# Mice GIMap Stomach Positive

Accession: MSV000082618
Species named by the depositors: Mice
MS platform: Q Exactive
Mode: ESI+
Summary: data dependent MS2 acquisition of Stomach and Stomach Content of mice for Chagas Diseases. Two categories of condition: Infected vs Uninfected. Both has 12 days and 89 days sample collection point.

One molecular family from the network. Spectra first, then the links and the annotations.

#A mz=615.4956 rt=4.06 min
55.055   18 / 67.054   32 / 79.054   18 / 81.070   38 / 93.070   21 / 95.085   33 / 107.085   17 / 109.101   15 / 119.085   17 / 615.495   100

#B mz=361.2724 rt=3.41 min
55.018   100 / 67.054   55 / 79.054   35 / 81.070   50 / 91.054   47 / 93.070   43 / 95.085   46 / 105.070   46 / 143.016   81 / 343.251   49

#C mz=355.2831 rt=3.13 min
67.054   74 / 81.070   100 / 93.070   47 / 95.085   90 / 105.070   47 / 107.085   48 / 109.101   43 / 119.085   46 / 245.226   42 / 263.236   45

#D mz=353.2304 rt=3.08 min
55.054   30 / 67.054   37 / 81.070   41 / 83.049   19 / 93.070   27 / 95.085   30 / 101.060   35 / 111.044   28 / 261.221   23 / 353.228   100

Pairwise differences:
A vs C: delta m/z 260.213, +C18H28O
A vs D: delta m/z 262.265, +C19H34
A vs B: delta m/z 254.223, +C16H30O2

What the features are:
A: Main product ions: 95.085 C7H11+, 81.070 C6H9+, 67.054 C5H7+. Likely formula C39H66O5 ([M+H]+, ion C39H67O5+). Likely class: Glycerolipids.
C: Ion formula C21H39O4+; adduct and structure open.
D: Peaks explained: 111.044 C6H7O2+, 101.060 C5H9O2+, 95.085 C7H11+, 81.070 C6H9+, 67.054 C5H7+, 55.054 C4H7+. Level 3: related to FA 20:4;O, with +O2 (+31.9898 Da). Likely C20H32O5, observed as [M+H]+. The link is tentative.
B: Assigned ions: 105.070 C8H9+, 95.085 C7H11+, 91.054 C7H7+, 81.070 C6H9+, 67.054 C5H7+, 55.018 C3H3O+. Ion formula C23H37O3+; adduct and structure open.
